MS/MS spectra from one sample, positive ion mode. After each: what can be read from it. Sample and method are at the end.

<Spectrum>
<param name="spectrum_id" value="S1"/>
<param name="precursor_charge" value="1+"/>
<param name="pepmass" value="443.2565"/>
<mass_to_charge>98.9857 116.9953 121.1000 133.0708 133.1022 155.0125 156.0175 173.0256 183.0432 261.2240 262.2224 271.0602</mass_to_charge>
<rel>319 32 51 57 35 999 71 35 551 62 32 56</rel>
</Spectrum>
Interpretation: The ion is C23H40O6P+. Another ion of the same compound would help confirm this. (p = 0.96). RT 7.1 min.
Peaks:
- m/z 183.0432 C5H12O5P+
- m/z 261.2240 C18H29O+

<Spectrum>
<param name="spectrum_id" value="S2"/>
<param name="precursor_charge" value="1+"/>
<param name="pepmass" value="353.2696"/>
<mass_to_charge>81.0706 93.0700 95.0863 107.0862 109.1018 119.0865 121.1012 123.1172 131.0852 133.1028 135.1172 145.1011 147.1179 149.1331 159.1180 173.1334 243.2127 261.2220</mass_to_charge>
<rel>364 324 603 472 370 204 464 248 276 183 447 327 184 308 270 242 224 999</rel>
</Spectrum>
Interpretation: Likely formula C21H36O4 ([M+H]+, ion C21H37O4+). Likely class: Fatty Acyls. (p = 0.98). RT 6.8 min.
Peaks:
- m/z 81.0706 C6H9+
- m/z 93.0700 C7H9+
- m/z 95.0863 C7H11+
- m/z 107.0862 C8H11+
- m/z 109.1018 C8H13+
- m/z 119.0865 C9H11+
- m/z 121.1012 C9H13+
- m/z 123.1172 C9H15+
- m/z 131.0852 C10H11+
- m/z 135.1172 C10H15+
- m/z 145.1011 C11H13+
- m/z 147.1179 C11H15+
- m/z 149.1331 C11H17+
- m/z 159.1180 C12H15+
- m/z 173.1334 C13H17+
- m/z 243.2127 C18H27+
- m/z 261.2220 C18H29O+ loss of C3H8O3

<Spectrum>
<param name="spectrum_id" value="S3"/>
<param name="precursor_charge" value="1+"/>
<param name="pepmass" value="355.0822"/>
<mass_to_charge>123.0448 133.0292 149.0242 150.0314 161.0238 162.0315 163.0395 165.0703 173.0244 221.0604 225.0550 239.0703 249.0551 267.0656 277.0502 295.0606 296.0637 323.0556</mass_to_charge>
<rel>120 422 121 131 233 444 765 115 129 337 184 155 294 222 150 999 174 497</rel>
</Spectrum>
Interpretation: Likely formula C19H14O7 ([M+H]+, ion C19H15O7+). (p = 0.97). RT 4.7 min.
Peaks:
- m/z 123.0448 C7H7O2+
- m/z 133.0292 C8H5O2+
- m/z 149.0242 C8H5O3+
- m/z 150.0314 C8H6O3+•
- m/z 161.0238 C9H5O3+
- m/z 162.0315 C9H6O3+•
- m/z 163.0395 C9H7O3+
- m/z 165.0703 C13H9+
- m/z 221.0604 C15H9O2+
- m/z 225.0550 C14H9O3+
- m/z 239.0703 C15H11O3+
- m/z 249.0551 C16H9O3+
- m/z 267.0656 C16H11O4+ loss of C3H4O3
- m/z 277.0502 C17H9O4+ loss of C2H6O3
- m/z 295.0606 C17H11O5+ loss of C2H4O2
- m/z 323.0556 C18H11O6+ loss of CH4O

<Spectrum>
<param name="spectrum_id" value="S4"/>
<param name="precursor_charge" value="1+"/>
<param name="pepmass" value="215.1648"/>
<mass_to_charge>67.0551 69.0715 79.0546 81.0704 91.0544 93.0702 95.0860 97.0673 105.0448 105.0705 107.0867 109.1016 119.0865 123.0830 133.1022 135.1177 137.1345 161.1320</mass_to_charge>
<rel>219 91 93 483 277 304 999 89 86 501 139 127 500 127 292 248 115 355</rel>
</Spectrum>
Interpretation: Likely formula C12H22O3 ([M+H]+, ion C12H23O3+). (p = 0.94). RT 5.2 min.
Peaks:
- m/z 67.0551 C5H7+
- m/z 79.0546 C6H7+
- m/z 81.0704 C6H9+
- m/z 91.0544 C7H7+
- m/z 93.0702 C7H9+
- m/z 95.0860 C7H11+
- m/z 105.0705 C8H9+
- m/z 107.0867 C8H11+
- m/z 109.1016 C8H13+
- m/z 119.0865 C9H11+ loss of C3H12O3
- m/z 133.1022 C10H13+ loss of C2H10O3
- m/z 135.1177 C10H15+ loss of C2H8O3

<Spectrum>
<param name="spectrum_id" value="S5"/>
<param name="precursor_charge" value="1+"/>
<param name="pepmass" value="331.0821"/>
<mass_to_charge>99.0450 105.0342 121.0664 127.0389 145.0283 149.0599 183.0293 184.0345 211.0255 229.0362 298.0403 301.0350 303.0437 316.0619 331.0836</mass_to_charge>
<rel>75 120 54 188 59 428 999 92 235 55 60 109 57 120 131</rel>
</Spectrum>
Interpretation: The ion is C17H15O7+. (p = 0.98). RT 5.4 min.
Peaks:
- m/z 99.0450 C5H7O2+
- m/z 105.0342 C7H5O+
- m/z 127.0389 C6H7O3+
- m/z 145.0283 C9H5O2+
- m/z 149.0599 C9H9O2+
- m/z 183.0293 C8H7O5+
- m/z 211.0255 C9H7O6+
- m/z 229.0362 C9H9O7+
- m/z 301.0350 C15H9O7+ loss of C2H6
- m/z 331.0836 C17H15O7+ precursor

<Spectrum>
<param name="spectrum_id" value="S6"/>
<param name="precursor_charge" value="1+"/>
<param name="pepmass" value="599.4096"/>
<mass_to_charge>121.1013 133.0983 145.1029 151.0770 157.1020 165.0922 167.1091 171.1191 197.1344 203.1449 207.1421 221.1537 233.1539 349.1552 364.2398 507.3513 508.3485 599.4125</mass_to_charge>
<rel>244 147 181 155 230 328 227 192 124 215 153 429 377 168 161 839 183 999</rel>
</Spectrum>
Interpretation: The ion is C40H55O4+. Likely class: Prenol lipids. (p = 0.96). RT 6.9 min.
Peaks:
- m/z 121.1013 C9H13+
- m/z 157.1020 C12H13+
- m/z 165.0922 C10H13O2+
- m/z 197.1344 C15H17+
- m/z 203.1449 C14H19O+
- m/z 221.1537 C14H21O2+
- m/z 233.1539 C15H21O2+
- m/z 364.2398 C25H32O2+•
- m/z 507.3513 C33H47O4+ loss of C7H8
- m/z 599.4125 C40H55O4+ precursor

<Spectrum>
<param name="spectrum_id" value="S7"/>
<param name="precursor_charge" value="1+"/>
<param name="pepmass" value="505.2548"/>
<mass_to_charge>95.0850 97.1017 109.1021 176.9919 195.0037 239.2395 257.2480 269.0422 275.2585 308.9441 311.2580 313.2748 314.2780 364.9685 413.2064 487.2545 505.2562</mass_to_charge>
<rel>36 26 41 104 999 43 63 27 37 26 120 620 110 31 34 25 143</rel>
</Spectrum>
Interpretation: Likely formula C22H43O9P ([M+Na]+, ion C22H43NaO9P+). (p = 0.98). RT 7.0 min.
Peaks:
- m/z 109.1021 C8H13+
- m/z 195.0037 C3H9NaO6P+
- m/z 239.2395 C16H31O+
- m/z 257.2480 C16H33O2+
- m/z 313.2748 C19H37O3+
- m/z 505.2562 C22H43NaO9P+ precursor

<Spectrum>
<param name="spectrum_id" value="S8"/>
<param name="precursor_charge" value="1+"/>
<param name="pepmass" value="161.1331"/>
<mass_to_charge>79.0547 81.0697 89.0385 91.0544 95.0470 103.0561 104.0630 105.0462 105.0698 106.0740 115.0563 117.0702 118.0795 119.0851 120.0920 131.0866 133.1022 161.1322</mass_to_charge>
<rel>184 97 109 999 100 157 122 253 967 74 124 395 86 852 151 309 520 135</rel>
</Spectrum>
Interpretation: The ion is C12H17+. (p = 0.99) Co-elutes with S4, which gives this ion as a fragment: possibly formed in the source. RT 5.2 min.
Peaks:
- m/z 79.0547 C6H7+ loss of C6H10
- m/z 81.0697 C6H9+ loss of C6H8
- m/z 89.0385 C7H5+ loss of C5H12
- m/z 91.0544 C7H7+ loss of C5H10
- m/z 104.0630 C8H8+•
- m/z 105.0698 C8H9+ loss of C4H8
- m/z 117.0702 C9H9+ loss of C3H8
- m/z 119.0851 C9H11+ loss of C3H6
- m/z 131.0866 C10H11+ loss of C2H6
- m/z 133.1022 C10H13+ loss of C2H4
- m/z 161.1322 C12H17+ precursor

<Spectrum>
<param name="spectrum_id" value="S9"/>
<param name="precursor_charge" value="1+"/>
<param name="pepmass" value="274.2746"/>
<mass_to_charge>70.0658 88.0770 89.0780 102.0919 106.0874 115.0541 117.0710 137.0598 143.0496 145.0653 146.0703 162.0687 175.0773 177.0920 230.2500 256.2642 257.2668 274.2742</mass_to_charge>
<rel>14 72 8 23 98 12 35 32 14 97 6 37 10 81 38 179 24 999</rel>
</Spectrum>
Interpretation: The ion is C16H36NO2+. (p = 1.00). RT 5.7 min.
Peaks:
- m/z 230.2500 C14H32NO+ loss of C2H4O
- m/z 256.2642 C16H34NO+ loss of H2O
- m/z 274.2742 C16H36NO2+ precursor

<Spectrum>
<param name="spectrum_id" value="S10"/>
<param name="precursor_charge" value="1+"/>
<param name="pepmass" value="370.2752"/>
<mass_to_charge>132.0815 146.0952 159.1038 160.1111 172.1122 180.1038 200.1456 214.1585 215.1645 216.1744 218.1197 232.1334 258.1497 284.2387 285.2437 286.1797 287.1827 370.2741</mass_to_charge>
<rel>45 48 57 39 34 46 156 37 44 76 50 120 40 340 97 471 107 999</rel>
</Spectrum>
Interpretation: The ion is C24H36NO2+. (p = 0.99). RT 5.9 min.
Peaks:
- m/z 132.0815 C9H10N+
- m/z 172.1122 C12H14N+
- m/z 216.1744 C15H22N+
- m/z 218.1197 C13H16NO2+
- m/z 232.1334 C14H18NO2+
- m/z 258.1497 C16H20NO2+
- m/z 284.2387 C20H30N+ loss of C4H6O2
- m/z 286.1797 C18H24NO2+ loss of C6H12
- m/z 370.2741 C24H36NO2+ precursor

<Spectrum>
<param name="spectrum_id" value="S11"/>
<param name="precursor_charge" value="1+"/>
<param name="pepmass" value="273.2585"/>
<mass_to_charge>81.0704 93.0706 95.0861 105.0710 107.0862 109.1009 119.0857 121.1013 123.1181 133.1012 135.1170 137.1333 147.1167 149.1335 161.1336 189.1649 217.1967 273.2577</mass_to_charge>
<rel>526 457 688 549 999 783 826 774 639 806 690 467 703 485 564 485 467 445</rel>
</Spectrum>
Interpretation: The ion is C20H33+. (p = 1.00). RT 5.8 min.
Peaks:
- m/z 81.0704 C6H9+
- m/z 93.0706 C7H9+
- m/z 95.0861 C7H11+
- m/z 105.0710 C8H9+
- m/z 107.0862 C8H11+
- m/z 109.1009 C8H13+
- m/z 119.0857 C9H11+
- m/z 121.1013 C9H13+
- m/z 123.1181 C9H15+
- m/z 133.1012 C10H13+
- m/z 135.1170 C10H15+
- m/z 137.1333 C10H17+
- m/z 147.1167 C11H15+
- m/z 149.1335 C11H17+
- m/z 161.1336 C12H17+
- m/z 189.1649 C14H21+ loss of C6H12
- m/z 217.1967 C16H25+ loss of C4H8
- m/z 273.2577 C20H33+ precursor

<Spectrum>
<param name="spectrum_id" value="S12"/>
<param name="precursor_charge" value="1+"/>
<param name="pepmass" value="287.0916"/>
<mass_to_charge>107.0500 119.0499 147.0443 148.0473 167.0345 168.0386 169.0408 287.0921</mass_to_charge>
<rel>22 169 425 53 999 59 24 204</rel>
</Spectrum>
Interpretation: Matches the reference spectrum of Sakuranetin. Formula C16H14O5, ion [M+H]+, structure COc1cc(O)c2c(c1)OC(c1ccc(O)cc1)CC2=O. Compound class: Phenylpropanoids and polyketides > Flavonoids. RT 5.7 min.
Peaks:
- m/z 107.0500 C7H7O+
- m/z 119.0499 C8H7O+
- m/z 147.0443 C9H7O2+
- m/z 167.0345 C8H7O4+
- m/z 287.0921 C16H15O5+ precursor

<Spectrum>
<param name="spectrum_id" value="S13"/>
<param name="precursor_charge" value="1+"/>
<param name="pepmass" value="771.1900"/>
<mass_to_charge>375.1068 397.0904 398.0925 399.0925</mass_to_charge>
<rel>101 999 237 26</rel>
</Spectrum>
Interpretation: The ion is C38H36NaO16+. (p = 0.97). RT 5.5 min.
Peaks:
- m/z 397.0904 C19H18NaO8+

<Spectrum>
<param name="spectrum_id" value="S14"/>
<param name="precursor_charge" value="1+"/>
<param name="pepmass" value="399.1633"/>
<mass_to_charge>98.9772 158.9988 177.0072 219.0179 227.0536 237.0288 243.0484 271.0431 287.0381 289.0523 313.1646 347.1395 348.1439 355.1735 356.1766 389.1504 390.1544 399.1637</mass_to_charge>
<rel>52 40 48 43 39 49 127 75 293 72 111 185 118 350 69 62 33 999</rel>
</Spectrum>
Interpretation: Likely formula C17H28O9 ([M+Na]+, ion C17H28NaO9+). (p = 0.94). RT 4.8 min.
Peaks:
- m/z 227.0536 C8H12NaO6+
- m/z 243.0484 C8H12NaO7+
- m/z 271.0431 C9H12NaO8+
- m/z 287.0381 C9H12NaO9+
- m/z 313.1646 C14H26NaO6+ loss of C3H2O3
- m/z 348.1439 C15H24O9+•
- m/z 355.1735 C16H28NaO7+ loss of CO2
- m/z 399.1637 C17H28NaO9+ precursor

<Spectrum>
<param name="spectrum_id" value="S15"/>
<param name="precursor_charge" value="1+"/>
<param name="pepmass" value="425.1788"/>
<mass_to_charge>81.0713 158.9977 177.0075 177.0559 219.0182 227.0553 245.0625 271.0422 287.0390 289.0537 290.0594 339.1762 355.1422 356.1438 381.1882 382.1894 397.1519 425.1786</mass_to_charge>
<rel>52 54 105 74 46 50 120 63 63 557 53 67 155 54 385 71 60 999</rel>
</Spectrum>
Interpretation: Likely formula C19H30O9 ([M+Na]+, ion C19H30NaO9+). (p = 0.97). RT 5.1 min.
Peaks:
- m/z 177.0559 C10H9O3+
- m/z 227.0553 C10H11O6+
- m/z 271.0422 C9H12NaO8+
- m/z 287.0390 C9H12NaO9+
- m/z 289.0537 C9H14NaO9+
- m/z 355.1422 C17H23O8+ loss of C2H7NaO
- m/z 381.1882 C18H30NaO7+ loss of CO2
- m/z 425.1786 C19H30NaO9+ precursor
Structure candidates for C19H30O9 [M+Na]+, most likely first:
- C=CC(C)(CCC=C(C)C)OC1OC(COC(=O)CC(=O)O)C(O)C(O)C1O: 30%
- CC(C)=CCCC(C)=CCOC1OC(COC(=O)CC(=O)O)C(O)C(O)C1O: 20%
- other: 50%

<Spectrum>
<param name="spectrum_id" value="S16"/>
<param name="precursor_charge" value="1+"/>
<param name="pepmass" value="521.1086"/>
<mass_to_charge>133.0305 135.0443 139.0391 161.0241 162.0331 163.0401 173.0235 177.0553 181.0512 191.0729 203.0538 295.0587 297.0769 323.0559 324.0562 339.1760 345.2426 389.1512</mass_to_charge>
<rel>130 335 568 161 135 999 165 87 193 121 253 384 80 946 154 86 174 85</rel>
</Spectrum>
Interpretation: Likely formula C27H20O11 ([M+H]+, ion C27H21O11+). (p = 0.94). RT 4.8 min.
Peaks:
- m/z 135.0443 C8H7O2+
- m/z 139.0391 C7H7O3+
- m/z 161.0241 C9H5O3+
- m/z 163.0401 C9H7O3+
- m/z 177.0553 C10H9O3+
- m/z 181.0512 C9H9O4+
- m/z 297.0769 C17H13O5+
- m/z 323.0559 C18H11O6+

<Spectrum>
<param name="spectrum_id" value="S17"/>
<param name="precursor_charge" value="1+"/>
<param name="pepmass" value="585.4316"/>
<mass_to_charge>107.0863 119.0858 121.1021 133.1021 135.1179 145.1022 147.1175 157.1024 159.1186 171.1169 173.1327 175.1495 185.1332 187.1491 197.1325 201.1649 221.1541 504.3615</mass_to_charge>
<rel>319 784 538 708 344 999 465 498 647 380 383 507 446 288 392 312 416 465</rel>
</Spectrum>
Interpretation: Putatively Antheraxanthin (C40H56O3, [M+H]+): CC(C=CC=C(C)C=CC1=C(C)CC(O)CC1(C)C)=CC=CC=C(C)C=CC=C(C)C=CC12OC1(C)CC(O)CC2(C)C Stereochemistry is not determined. Class: Lipids and lipid-like molecules / Prenol lipids. RT 9.6 min.
Peaks:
- m/z 107.0863 C8H11+
- m/z 119.0858 C9H11+
- m/z 121.1021 C9H13+
- m/z 133.1021 C10H13+
- m/z 135.1179 C10H15+
- m/z 145.1022 C11H13+
- m/z 147.1175 C11H15+
- m/z 157.1024 C12H13+
- m/z 171.1169 C13H15+
- m/z 173.1327 C13H17+
- m/z 175.1495 C13H19+
- m/z 185.1332 C14H17+
- m/z 187.1491 C14H19+
- m/z 197.1325 C15H17+
- m/z 201.1649 C15H21+
- m/z 221.1541 C14H21O2+ (*C=C(C)C=CC12OC1(C)CC(O)CC2(C)C)

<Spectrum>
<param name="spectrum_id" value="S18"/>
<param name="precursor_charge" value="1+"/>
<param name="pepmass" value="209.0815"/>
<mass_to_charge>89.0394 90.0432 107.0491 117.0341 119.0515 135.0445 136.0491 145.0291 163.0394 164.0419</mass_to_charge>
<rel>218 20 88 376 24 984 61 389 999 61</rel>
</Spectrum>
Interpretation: Level 3: C11H12O4 | [M+H]+ | Ethyl caffeate or isomer | CCOC(=O)C=Cc1ccc(O)c(O)c1. Belongs to Phenylpropanoids and polyketides / Cinnamic acids and derivatives. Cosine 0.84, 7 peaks. RT 4.6 min.
Peaks:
- m/z 89.0394 C7H5+
- m/z 107.0491 C7H7O+
- m/z 117.0341 C8H5O+ loss of C3H8O3
- m/z 135.0445 C8H7O2+ loss of C3H6O2
- m/z 145.0291 C9H5O2+ loss of C2H8O2
- m/z 163.0394 C9H7O3+ loss of C2H6O

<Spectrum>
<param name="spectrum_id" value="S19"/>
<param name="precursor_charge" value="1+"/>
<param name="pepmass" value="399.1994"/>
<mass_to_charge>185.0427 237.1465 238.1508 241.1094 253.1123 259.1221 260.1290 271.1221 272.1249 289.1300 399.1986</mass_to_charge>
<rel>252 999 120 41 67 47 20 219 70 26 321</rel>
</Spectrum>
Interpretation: Likely formula C18H32O8 ([M+Na]+, ion C18H32NaO8+). Likely class: Fatty Acyls. (p = 0.98). RT 4.5 min.
Peaks:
- m/z 185.0427 C6H10NaO5+
- m/z 237.1465 C12H22NaO3+
- m/z 241.1094 C12H17O5+
- m/z 399.1986 C18H32NaO8+ precursor

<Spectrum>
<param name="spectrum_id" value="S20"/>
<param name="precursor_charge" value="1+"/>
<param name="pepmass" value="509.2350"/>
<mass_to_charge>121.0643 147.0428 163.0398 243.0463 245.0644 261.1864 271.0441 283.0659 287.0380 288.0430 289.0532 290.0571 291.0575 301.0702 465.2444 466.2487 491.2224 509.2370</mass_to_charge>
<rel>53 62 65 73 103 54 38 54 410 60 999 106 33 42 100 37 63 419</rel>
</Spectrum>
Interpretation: Likely formula C24H38O10 ([M+Na]+, ion C24H38NaO10+). (p = 0.94). RT 5.1 min.
Peaks:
- m/z 121.0643 C8H9O+
- m/z 147.0428 C7H8NaO2+
- m/z 163.0398 C9H7O3+
- m/z 245.0644 C8H14NaO7+
- m/z 261.1864 C17H25O2+
- m/z 287.0380 C9H12NaO9+
- m/z 289.0532 C9H14NaO9+
- m/z 509.2370 C24H38NaO10+ precursor

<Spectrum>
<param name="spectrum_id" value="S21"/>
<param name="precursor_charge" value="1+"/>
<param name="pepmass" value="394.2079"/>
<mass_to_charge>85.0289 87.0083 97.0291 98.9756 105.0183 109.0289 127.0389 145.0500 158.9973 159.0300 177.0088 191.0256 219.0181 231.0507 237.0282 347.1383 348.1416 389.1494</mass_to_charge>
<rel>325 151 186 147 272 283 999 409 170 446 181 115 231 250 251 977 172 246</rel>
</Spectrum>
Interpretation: Likely formula C17H28O9 ([M+NH4]+, ion C17H32NO9+). (p = 0.96). RT 4.8 min.
Peaks:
- m/z 85.0289 C4H5O2+
- m/z 87.0083 C3H3O3+
- m/z 97.0291 C5H5O2+
- m/z 105.0183 C3H5O4+
- m/z 109.0289 C6H5O2+
- m/z 127.0389 C6H7O3+
- m/z 145.0500 C6H9O4+
- m/z 159.0300 C6H7O5+

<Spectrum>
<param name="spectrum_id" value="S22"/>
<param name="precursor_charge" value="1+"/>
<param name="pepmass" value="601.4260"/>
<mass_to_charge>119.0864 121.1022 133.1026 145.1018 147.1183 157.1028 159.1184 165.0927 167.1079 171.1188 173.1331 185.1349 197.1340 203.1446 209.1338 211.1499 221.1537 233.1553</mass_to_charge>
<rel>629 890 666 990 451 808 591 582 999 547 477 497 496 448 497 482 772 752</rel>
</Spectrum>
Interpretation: The ion is C40H57O4+. Likely class: Prenol lipids. (p = 1.00). RT 8.4 min.
Peaks:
- m/z 119.0864 C9H11+
- m/z 121.1022 C9H13+
- m/z 133.1026 C10H13+
- m/z 145.1018 C11H13+
- m/z 147.1183 C11H15+
- m/z 157.1028 C12H13+
- m/z 159.1184 C12H15+
- m/z 165.0927 C10H13O2+
- m/z 167.1079 C10H15O2+
- m/z 173.1331 C13H17+
- m/z 197.1340 C15H17+
- m/z 203.1446 C14H19O+
- m/z 209.1338 C16H17+
- m/z 211.1499 C16H19+
- m/z 221.1537 C14H21O2+
- m/z 233.1553 C15H21O2+

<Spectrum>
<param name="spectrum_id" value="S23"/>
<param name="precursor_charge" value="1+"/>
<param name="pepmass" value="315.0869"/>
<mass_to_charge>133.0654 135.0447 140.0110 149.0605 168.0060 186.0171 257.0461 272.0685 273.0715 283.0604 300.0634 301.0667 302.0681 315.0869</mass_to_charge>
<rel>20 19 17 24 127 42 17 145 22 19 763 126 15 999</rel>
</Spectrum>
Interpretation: [M+H]+ of C17H14O6: Pectolinarigenin, COc1ccc(-c2cc(=O)c3c(O)c(OC)c(O)cc3o2)cc1, or an isomer much like it. Likely class: Flavonoids. (p = 0.93). RT 5.6 min.
Peaks:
- m/z 168.0060 C7H4O5+•
- m/z 272.0685 C15H12O5+•
- m/z 300.0634 C16H12O6+•
- m/z 315.0869 C17H15O6+ precursor
Structure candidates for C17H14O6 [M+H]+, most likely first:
- Pectolinarigenin, COc1ccc(-c2cc(=O)c3c(O)c(OC)c(O)cc3o2)cc1: 47%
- ladanein, COc1ccc(-c2cc(=O)c3c(O)c(O)c(OC)cc3o2)cc1: 7%
- other: 46%

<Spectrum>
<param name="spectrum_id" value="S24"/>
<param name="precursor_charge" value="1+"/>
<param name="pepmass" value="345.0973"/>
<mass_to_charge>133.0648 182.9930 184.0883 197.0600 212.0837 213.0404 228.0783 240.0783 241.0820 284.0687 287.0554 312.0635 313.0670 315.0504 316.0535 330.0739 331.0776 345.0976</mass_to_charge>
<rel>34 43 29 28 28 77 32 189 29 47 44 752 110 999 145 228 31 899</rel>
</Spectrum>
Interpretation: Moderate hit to Nevadensin, COc1ccc(-c2cc(=O)c3c(O)c(OC)c(O)c(OC)c3o2)cc1; C18H16O7 as [M+H]+. The formula is firmer than the structure. Belongs to Phenylpropanoids and polyketides / Flavonoids. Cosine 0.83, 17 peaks. RT 5.8 min.
Peaks:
- m/z 133.0648 C9H9O+
- m/z 197.0600 C13H9O2+
- m/z 213.0404 C9H9O6+
- m/z 287.0554 C15H11O6+ loss of C3H6O
- m/z 312.0635 C17H12O6+•
- m/z 315.0504 C16H11O7+ loss of C2H6
- m/z 330.0739 C17H14O7+•
- m/z 345.0976 C18H17O7+ precursor

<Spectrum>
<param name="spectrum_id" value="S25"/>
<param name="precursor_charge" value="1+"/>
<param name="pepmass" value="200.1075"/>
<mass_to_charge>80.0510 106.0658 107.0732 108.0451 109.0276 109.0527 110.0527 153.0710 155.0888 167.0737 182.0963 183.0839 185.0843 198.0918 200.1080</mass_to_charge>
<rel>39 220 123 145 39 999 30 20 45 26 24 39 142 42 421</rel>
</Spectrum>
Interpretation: Likely formula C13H13NO ([M+H]+, ion C13H14NO+). Likely class: Benzene and substituted derivatives. (p = 0.99). RT 5.6 min.
Peaks:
- m/z 106.0658 C7H8N+ loss of C6H6O
- m/z 107.0732 C7H9N+•
- m/z 108.0451 C6H6NO+ loss of C7H8
- m/z 109.0527 C6H7NO+•
- m/z 185.0843 C12H11NO+•
- m/z 200.1080 C13H14NO+ precursor

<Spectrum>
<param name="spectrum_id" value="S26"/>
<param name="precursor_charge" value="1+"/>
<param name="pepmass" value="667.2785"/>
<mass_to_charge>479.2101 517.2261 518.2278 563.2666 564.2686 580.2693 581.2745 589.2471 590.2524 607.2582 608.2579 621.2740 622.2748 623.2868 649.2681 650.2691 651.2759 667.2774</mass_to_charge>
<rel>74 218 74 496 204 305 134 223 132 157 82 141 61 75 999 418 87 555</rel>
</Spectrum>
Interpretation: Likely formula C37H38N4O8 ([M+H]+, ion C37H39N4O8+). Likely class: Tetrapyrroles and derivatives. (p = 0.96). RT 8.8 min.
Peaks:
- m/z 589.2471 C35H33N4O5+ loss of C2H6O3
- m/z 607.2582 C35H35N4O6+ loss of C2H4O2
- m/z 621.2740 C36H37N4O6+ loss of CH2O2
- m/z 623.2868 C36H39N4O6+ loss of CO2
- m/z 649.2681 C37H37N4O7+ loss of H2O
- m/z 667.2774 C37H39N4O8+ precursor
Structure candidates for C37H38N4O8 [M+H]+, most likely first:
- C=CC1=C(C)C2=NC1=CC1=NC(=C(CC)C1=CO)C=C1N=C3C(=C1C)C(=O)OC(O)(C(=O)OC)C3=C1NC(=C2)C(C)C1CCC(=O)OCC: 13%
- other: 87%

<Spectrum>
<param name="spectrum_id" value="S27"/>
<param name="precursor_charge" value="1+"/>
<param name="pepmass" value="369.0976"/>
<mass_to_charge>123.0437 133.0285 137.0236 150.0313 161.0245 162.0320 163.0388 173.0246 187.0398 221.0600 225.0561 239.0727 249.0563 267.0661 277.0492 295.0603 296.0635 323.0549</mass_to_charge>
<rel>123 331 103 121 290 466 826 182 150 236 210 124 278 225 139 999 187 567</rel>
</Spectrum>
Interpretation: Likely formula C20H16O7 ([M+H]+, ion C20H17O7+). (p = 0.89). RT 5.0 min.
Peaks:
- m/z 123.0437 C7H7O2+
- m/z 133.0285 C8H5O2+
- m/z 137.0236 C7H5O3+
- m/z 150.0313 C8H6O3+•
- m/z 161.0245 C9H5O3+
- m/z 162.0320 C9H6O3+•
- m/z 163.0388 C9H7O3+
- m/z 187.0398 C11H7O3+
- m/z 221.0600 C15H9O2+
- m/z 225.0561 C14H9O3+
- m/z 239.0727 C15H11O3+
- m/z 249.0563 C16H9O3+
- m/z 267.0661 C16H11O4+
- m/z 277.0492 C17H9O4+ loss of C3H8O3
- m/z 295.0603 C17H11O5+ loss of C3H6O2
- m/z 323.0549 C18H11O6+ loss of C2H6O

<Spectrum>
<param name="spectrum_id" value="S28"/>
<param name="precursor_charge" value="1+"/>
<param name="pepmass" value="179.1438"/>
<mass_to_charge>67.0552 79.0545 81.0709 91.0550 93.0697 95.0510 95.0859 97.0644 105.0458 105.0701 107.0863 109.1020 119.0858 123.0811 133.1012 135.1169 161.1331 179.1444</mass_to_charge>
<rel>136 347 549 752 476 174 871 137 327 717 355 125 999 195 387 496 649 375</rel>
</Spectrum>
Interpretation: Likely formula C12H18O ([M+H]+, ion C12H19O+). (p = 0.93). RT 5.1 min.
Peaks:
- m/z 67.0552 C5H7+
- m/z 79.0545 C6H7+
- m/z 81.0709 C6H9+ loss of C6H10O
- m/z 91.0550 C7H7+ loss of C5H12O
- m/z 93.0697 C7H9+ loss of C5H10O
- m/z 95.0859 C7H11+ loss of C5H8O
- m/z 97.0644 C6H9O+ loss of C6H10
- m/z 105.0701 C8H9+ loss of C4H10O
- m/z 107.0863 C8H11+ loss of C4H8O
- m/z 109.1020 C8H13+ loss of C4H6O
- m/z 119.0858 C9H11+ loss of C3H8O
- m/z 123.0811 C8H11O+ loss of C4H8
- m/z 133.1012 C10H13+ loss of C2H6O
- m/z 135.1169 C10H15+ loss of C2H4O
- m/z 161.1331 C12H17+ loss of H2O
- m/z 179.1444 C12H19O+ precursor

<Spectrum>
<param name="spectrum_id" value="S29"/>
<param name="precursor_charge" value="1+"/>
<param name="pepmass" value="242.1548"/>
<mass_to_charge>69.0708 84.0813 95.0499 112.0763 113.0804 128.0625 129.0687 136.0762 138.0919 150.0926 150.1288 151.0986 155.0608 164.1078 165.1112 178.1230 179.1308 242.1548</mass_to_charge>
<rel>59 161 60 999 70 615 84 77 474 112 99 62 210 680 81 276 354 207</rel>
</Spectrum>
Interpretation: The ion is C16H20NO+. Likely class: Piperidines. (p = 0.98). RT 6.1 min.
Peaks:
- m/z 69.0708 C5H9+
- m/z 84.0813 C5H10N+
- m/z 95.0499 C6H7O+
- m/z 112.0763 C6H10NO+
- m/z 128.0625 C10H8+•
- m/z 136.0762 C8H10NO+
- m/z 138.0919 C8H12NO+
- m/z 150.0926 C9H12NO+ loss of C7H8
- m/z 150.1288 C10H16N+ loss of C6H4O
- m/z 164.1078 C10H14NO+ loss of C6H6
- m/z 178.1230 C11H16NO+ loss of C5H4
- m/z 179.1308 C11H17NO+•
- m/z 242.1548 C16H20NO+ precursor

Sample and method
Source given for the study: food metagenome
MS platform: maXis
This injection: method: dilution 1x; material: thyme
Project: GFOP - subsets - Qemistree
MassIVE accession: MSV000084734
